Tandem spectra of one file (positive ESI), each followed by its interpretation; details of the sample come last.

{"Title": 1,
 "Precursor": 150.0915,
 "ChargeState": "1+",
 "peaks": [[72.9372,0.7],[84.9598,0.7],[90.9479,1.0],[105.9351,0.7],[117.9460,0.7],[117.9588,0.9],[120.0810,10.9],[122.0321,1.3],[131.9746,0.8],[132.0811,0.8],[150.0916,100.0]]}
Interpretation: Ion C9H12NO+, likely [M+H]+ of C9H11NO; structure open. Retention 190 s.
Chance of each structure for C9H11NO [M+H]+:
- [4-(aziridin-1-yl)phenyl]methanol, OCc1ccc(N2CC2)cc1 (0.11)
- none of these (0.89)

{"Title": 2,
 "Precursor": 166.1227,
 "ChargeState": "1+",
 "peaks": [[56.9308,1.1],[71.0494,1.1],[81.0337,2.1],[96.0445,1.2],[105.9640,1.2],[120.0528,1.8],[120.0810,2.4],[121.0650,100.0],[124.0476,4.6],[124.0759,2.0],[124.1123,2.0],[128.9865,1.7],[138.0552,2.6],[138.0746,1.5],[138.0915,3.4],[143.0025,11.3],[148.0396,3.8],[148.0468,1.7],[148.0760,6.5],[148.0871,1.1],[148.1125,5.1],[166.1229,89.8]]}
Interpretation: Ion formula C10H16NO+; adduct and structure open. Retention 194 s.

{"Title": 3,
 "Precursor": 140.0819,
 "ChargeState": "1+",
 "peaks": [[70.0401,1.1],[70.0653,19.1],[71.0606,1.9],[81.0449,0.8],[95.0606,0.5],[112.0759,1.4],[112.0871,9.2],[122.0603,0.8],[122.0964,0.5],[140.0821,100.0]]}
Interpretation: Ion C6H10N3O+, likely [M+H]+ of C6H9N3O; structure open. Retention 203 s.

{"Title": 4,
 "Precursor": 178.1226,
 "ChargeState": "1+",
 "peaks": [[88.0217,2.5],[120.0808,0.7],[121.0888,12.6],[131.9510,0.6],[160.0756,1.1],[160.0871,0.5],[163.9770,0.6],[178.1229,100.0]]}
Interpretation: Ion formula C11H16NO+; adduct and structure open. Retention 214 s.
Chance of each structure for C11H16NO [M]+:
- dimethyl-(2-oxopropyl)-phenylazanium, CC(=O)C[N+](C)(C)c1ccccc1 (0.14)
- none of these (0.86)

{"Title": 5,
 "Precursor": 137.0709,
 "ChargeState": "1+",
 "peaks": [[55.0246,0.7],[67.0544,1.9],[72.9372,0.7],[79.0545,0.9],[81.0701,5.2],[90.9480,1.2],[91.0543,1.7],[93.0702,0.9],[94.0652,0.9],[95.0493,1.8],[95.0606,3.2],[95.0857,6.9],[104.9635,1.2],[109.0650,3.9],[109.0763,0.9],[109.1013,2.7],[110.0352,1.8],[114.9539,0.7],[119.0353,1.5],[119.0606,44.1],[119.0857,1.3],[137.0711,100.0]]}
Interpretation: Ion formula C7H9N2O+; adduct and structure open. Retention 215 s.

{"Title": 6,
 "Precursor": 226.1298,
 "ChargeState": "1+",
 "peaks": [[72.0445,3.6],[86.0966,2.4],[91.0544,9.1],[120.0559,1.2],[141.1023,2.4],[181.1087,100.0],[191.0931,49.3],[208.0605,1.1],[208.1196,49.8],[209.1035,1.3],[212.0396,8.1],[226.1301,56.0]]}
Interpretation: Ion C9H16N5O2+, likely [M+H]+ of C9H15N5O2; structure open. Retention 216 s.

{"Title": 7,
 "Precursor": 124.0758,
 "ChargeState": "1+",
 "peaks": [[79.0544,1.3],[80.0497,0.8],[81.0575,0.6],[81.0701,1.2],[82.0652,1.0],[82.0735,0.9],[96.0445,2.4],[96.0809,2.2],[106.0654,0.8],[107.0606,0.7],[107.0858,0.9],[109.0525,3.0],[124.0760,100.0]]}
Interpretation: Ion formula C7H10NO+; adduct and structure open. Retention 220 s.

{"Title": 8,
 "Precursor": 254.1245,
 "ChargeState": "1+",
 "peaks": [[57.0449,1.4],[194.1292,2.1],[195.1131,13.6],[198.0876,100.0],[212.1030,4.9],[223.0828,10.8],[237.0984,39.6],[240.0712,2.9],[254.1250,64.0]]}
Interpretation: Ion C10H16N5O3+, likely [M+H]+ of C10H15N5O3; structure open. Retention 240 s.

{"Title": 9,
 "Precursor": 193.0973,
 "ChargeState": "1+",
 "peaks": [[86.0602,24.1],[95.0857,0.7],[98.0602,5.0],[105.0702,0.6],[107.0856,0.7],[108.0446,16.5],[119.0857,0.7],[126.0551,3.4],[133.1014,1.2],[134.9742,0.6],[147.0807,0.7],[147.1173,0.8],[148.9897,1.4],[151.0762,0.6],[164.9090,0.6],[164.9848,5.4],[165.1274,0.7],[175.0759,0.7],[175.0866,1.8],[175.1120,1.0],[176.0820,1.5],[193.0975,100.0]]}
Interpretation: Ion formula C10H13N2O2+; adduct and structure open. Retention 260 s.

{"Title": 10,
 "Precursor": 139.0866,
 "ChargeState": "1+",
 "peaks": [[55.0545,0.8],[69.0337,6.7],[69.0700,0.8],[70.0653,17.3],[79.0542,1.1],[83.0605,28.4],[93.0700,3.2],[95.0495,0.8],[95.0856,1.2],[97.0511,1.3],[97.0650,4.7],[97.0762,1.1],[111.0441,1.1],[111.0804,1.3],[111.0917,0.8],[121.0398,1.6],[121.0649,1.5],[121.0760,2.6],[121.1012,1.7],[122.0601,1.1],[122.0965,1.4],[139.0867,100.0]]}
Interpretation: Ion formula C7H11N2O+; adduct and structure open. Retention 263 s.

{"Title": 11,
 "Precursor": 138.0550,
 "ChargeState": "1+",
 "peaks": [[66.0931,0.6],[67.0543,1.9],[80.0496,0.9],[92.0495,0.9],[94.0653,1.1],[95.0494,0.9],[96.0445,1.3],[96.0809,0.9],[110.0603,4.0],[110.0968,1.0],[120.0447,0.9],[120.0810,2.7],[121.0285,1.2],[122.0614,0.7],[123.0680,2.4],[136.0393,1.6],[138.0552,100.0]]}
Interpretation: Ion formula C7H8NO2+; adduct and structure open. Retention 267 s.

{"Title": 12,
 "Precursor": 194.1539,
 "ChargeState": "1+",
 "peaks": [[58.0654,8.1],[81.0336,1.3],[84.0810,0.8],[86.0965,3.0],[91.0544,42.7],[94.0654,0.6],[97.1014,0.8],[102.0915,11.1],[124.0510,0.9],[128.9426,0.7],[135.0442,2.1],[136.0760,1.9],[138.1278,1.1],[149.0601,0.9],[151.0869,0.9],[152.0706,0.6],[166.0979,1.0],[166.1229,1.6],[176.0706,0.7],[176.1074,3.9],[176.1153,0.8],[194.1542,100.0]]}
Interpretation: Ion formula C12H20NO+; adduct and structure open. Likely class: Benzene and substituted derivatives. Retention 288 s.
Chance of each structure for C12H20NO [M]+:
- benzyl-(2-hydroxypropyl)-dimethylazanium, CC(O)C[N+](C)(C)Cc1ccccc1 (0.43)
- benzyl-(3-hydroxypropyl)-dimethylazanium, C[N+](C)(CCCO)Cc1ccccc1 (0.05)
- none of these (0.52)

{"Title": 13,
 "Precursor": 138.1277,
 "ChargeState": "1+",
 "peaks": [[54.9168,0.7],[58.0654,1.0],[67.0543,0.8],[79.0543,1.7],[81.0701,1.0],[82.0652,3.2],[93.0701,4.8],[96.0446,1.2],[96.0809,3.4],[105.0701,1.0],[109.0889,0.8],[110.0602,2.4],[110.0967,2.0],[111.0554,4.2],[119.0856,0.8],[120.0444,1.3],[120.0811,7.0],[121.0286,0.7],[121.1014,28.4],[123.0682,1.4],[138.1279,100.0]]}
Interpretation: Ion formula C9H16N+; adduct and structure open. Retention 294 s.

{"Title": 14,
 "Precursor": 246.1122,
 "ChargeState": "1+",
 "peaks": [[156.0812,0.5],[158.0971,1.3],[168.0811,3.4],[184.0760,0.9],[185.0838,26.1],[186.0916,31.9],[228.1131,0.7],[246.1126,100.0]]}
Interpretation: Ion formula C14H16NO3+; adduct and structure open. Retention 297 s.

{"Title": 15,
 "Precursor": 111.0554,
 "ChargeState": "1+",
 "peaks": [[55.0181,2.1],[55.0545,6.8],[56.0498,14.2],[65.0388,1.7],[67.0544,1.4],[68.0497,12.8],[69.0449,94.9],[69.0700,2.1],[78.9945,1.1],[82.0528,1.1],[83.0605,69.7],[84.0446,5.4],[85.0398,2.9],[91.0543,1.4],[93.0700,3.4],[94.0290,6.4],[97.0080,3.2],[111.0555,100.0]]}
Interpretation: Ion formula C5H7N2O+; adduct and structure open. Retention 298 s.

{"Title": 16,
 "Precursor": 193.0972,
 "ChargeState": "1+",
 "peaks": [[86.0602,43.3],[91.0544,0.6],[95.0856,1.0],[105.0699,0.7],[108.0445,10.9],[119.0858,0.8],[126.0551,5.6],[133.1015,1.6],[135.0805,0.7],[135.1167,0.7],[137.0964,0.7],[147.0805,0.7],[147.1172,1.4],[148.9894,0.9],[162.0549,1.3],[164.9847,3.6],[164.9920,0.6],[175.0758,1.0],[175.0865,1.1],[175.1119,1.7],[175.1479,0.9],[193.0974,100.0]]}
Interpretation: Ion formula C10H13N2O2+; adduct and structure open. Retention 302 s.

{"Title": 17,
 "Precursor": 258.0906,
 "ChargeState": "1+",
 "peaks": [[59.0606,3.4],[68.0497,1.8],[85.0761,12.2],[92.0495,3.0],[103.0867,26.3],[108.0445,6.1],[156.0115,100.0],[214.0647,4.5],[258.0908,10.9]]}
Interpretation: Ion C10H16N3O3S+, likely [M+H]+ of C10H15N3O3S; structure open. Likely class: Benzene and substituted derivatives. Retention 313 s.

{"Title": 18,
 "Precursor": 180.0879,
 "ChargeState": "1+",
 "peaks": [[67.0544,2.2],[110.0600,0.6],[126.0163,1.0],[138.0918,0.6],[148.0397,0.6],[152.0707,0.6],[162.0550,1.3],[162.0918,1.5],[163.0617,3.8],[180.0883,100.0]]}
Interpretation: Ion C7H10N5O+, likely [M+H]+ of C7H9N5O; structure open. Retention 321 s.
Chance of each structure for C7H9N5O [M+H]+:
- 7-deaza-7-aminomethyl-guanine, NCc1c[nH]c2[nH]c(N)nc(=O)c12 (0.49)
- 1,3-Dimethylisoguanine, Cn1c2ncnc-2c(N)n(C)c1=O (0.04)
- NCc1c[nH]c2c(=O)[nH]c(N)nc12 (0.04)
- none of these (0.43)

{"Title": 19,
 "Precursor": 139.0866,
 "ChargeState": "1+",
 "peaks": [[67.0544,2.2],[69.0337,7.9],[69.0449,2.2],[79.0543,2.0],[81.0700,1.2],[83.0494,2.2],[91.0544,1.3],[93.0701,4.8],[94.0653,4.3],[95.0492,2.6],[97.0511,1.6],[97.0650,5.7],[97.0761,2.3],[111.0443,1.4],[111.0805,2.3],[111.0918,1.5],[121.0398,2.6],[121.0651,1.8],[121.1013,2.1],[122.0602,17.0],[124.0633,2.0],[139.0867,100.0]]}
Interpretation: Ion C7H11N2O+, likely [M+H]+ of C7H10N2O; structure open. Retention 327 s.

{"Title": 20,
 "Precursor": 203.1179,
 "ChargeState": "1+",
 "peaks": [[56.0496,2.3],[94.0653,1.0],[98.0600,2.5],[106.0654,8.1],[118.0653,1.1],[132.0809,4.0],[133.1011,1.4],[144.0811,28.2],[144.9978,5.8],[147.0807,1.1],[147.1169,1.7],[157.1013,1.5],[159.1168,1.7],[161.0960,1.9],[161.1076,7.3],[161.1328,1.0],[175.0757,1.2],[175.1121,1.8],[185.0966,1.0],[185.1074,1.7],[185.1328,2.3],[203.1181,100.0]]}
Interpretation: Ion formula C12H15N2O+; adduct and structure open. Retention 342 s.

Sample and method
MS platform: Q Exactive HF
Material: river surface water
Method: LC-HRMS Q Exactive HF, positive mode
Setting: river, Luxembourg monitoring
Extract: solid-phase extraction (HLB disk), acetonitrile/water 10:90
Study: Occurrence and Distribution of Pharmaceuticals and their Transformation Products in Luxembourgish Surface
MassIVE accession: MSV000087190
